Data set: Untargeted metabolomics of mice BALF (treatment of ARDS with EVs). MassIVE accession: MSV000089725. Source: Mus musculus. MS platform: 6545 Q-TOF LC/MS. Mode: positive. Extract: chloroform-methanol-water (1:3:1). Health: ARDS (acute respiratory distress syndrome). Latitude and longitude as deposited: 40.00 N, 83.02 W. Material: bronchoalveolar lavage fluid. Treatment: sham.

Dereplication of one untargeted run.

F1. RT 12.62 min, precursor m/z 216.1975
# very strong [above 50% of base peak]
55.054 [C4H7+] / 83.087 [C6H11+]
# strong [20-50%]
67.053 / 71.087 / 81.069 / 97.064 [C6H9O+] / 101.061 / 125.093 / 163.149 [C12H19+ loss of 2 H2O + NH3]
# medium [5-20%]
55.018 [C3H3O+] / 69.068 / 95.085 [C7H11+] / 107.083 / 121.098 / 126.007 / 135.115 / 139.117 / 163.209
# weak [below 5%]
95.054 / 97.087 / 109.100 [C8H13+] / 123.117 [C9H15+ loss of C3H11NO2]
-> Composition C12H26NO2+; not identified further.

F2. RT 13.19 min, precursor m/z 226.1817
# very strong [above 50% of base peak]
95.086 [C7H11+] / 163.148 [C12H19+ loss of CH5NO2] / 180.176 [C12H22N+ loss of CH2O2]
# strong [20-50%]
55.056 / 57.070 [C4H9+] / 67.054 [C5H7+] / 79.053 [C6H7+] / 81.071 [C6H9+] / 83.049 [C5H7O+] / 83.085 [C6H11+] / 85.064 [C5H9O+] / 93.070 [C7H9+] / 97.101 [C7H13+] / 107.085 [C8H11+] / 111.079 / 111.116 [C8H15+] / 119.087 / 123.968 / 138.130 / 190.162 / 198.186 [C12H24NO+ loss of CO] / 226.179 [C13H24NO2+ (precursor)]
# medium [5-20%]
57.032 / 69.071 [C5H9+] / 114.089 / 121.101 [C9H13+] / 167.112 / 208.168
-> Composition C13H24NO2+; not identified further.

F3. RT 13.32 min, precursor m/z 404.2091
# very strong [above 50% of base peak]
105.070 [C8H9+]
# strong [20-50%]
121.066 [C8H9O+]
# medium [5-20%]
69.034 [C4H5O+] / 111.043 [C6H7O2+] / 129.055 [C6H9O3+] / 147.066 [C6H11O4+] / 267.123 [C14H19O5+]
-> Ion C22H30NO6+, likely [M+NH4]+ of C22H26O6; structure open.
Structure candidates for C22H26O6 [M+NH4]+, most likely first: Cc1ccc(C2OC3COC(c4ccc(C)cc4)OC3C(C(O)CO)O2)cc1 0.38; Cc1ccc(C2OCC(C(O)C(O)C3COC(c4ccc(C)cc4)O3)O2)cc1 0.09; Cc1ccccc1C1OC2COC(c3ccccc3C)OC2C(C(O)CO)O1 0.04; Cc1ccc(C2OCC(C3OC(c4ccc(C)cc4)OC3C(O)CO)O2)cc1 0.03; other 0.46

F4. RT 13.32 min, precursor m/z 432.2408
# very strong [above 50% of base peak]
105.070 [C8H9+]
# strong [20-50%]
121.065 [C8H9O+]
# medium [5-20%]
119.058 / 129.054 [C6H9O3+] / 147.064
# weak [below 5%]
175.003 / 193.086 [C11H13O3+]
-> Ion C24H34NO6+, likely [M+NH4]+ of C24H30O6; structure open.

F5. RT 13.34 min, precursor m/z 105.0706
# very strong [above 50% of base peak]
105.070 [C8H9+ (precursor)]
# strong [20-50%]
77.039 [C6H5+ loss of C2H4] / 79.055 [C6H7+ loss of C2H2] / 103.053
# medium [5-20%]
51.021
-> Composition C8H9+; not identified further.

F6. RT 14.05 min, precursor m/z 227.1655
# very strong [above 50% of base peak]
55.052 / 69.068 / 93.069 [C7H9+] / 107.087 [C8H11+] / 135.116 [C10H15+ loss of C3H8O3] / 149.132 [C11H17+ loss of C2H6O3] / 153.128 [C10H17O+ loss of C3H6O2]
# strong [20-50%]
83.050 [C5H7O+] / 84.958 / 90.975 / 95.084 / 109.102 [C8H13+] / 117.066 / 123.113 / 194.934
# medium [5-20%]
97.063 / 99.081 [C6H11O+] / 125.096 [C8H13O+] / 133.103 / 139.075 [C8H11O2+ loss of C5H12O] / 145.100 [C11H13+ loss of C2H10O3] / 150.960 / 151.148 [C11H19+ loss of C2H4O3] / 167.074 / 183.141 / 191.183 / 198.033 / 227.164 [C13H23O3+ (precursor)]
-> Composition C13H23O3+; not identified further.
Structure candidates for C13H22O3 [M+H]+, most likely first: Methyl dihydrojasmonate, CCCCCC1C(=O)CCC1CC(=O)OC 0.11; methyl 2-[2-(3-methylbutyl)-3-oxocyclopentyl]acetate, COC(=O)CC1CCC(=O)C1CCC(C)C 0.06; methyl 2-(3-oxo-2-pentan-2-ylcyclopentyl)acetate, CCCC(C)C1C(=O)CCC1CC(=O)OC 0.05; other 0.78

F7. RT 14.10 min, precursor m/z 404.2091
# very strong [above 50% of base peak]
105.070 [C8H9+] / 121.065 [C8H9O+]
# strong [20-50%]
69.032
# medium [5-20%]
111.043 / 129.055 [C6H9O3+] / 147.066 [C6H11O4+] / 159.080 [C11H11O+]
# weak [below 5%]
83.050 [C5H7O+]
-> Ion C22H30NO6+, likely [M+NH4]+ of C22H26O6; structure open.
Structure candidates for C22H26O6 [M+NH4]+, most likely first: Cc1ccc(C2OC3COC(c4ccc(C)cc4)OC3C(C(O)CO)O2)cc1 0.28; Cc1ccc(C2OCC(C(O)C(O)C3COC(c4ccc(C)cc4)O3)O2)cc1 0.09; Cc1ccccc1C1OC2COC(c3ccccc3C)OC2C(C(O)CO)O1 0.04; Cc1ccc(C2OCC(C3OC(c4ccc(C)cc4)OC3C(O)CO)O2)cc1 0.03; other 0.56

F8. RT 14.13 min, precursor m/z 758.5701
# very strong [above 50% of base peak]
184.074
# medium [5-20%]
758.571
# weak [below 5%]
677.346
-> phosphatidylcholine; PC 34:2; C42H80NO8P; [M+H]+.

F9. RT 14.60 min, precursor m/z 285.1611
# very strong [above 50% of base peak]
183.092 [C12H11N2+] / 211.087 [C13H11N2O+ loss of C4H10O]
# medium [5-20%]
95.051 / 153.124 / 210.080 [C13H10N2O+•] / 253.133 [C16H17N2O+ loss of CH4O]
# weak [below 5%]
97.030 / 113.060 [C6H9O2+]
-> Ion C17H21N2O2+, likely [M+H]+ of C17H20N2O2; structure open.

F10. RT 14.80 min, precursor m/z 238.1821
# very strong [above 50% of base peak]
221.154 [C14H21O2+ loss of NH3] / 238.182 [C14H24NO2+ (precursor)]
# medium [5-20%]
165.092 [C10H13O2+ loss of C4H11N]
# weak [below 5%]
57.069 [C4H9+]
-> Composition C14H24NO2+; not identified further.

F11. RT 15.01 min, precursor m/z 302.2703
# very strong [above 50% of base peak]
256.264 [C16H34NO+ loss of CH2O2] / 302.270 [C17H36NO3+ (precursor)]
# medium [5-20%]
57.070 [C4H9+] / 88.076 [C4H10NO+]
# weak [below 5%]
95.082 / 134.082 [C5H12NO3+] / 212.238 [C14H30N+ loss of C3H6O3] / 284.259 [C17H34NO2+ loss of H2O]
-> Ion C17H36NO3+, likely [M+H]+ of C17H35NO3; structure open.

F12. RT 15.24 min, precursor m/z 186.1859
# very strong [above 50% of base peak]
57.069 [C4H9+] / 186.187 [C11H24NO+ (precursor)]
# strong [20-50%]
83.084 [C6H11+] / 88.075 [C4H10NO+ loss of C7H14] / 106.954
# medium [5-20%]
55.054 [C4H7+] / 71.086 [C5H11+] / 74.059 / 86.059 / 97.099 / 107.082 / 116.104 / 121.955
# weak [below 5%]
69.069 [C5H9+]
-> Ion C11H24NO+, likely [M+H]+ of C11H23NO; structure open.
Structure candidates for C11H23NO [M+H]+, most likely first: undecanamide, CCCCCCCCCCC(N)=O 0.16; other 0.84
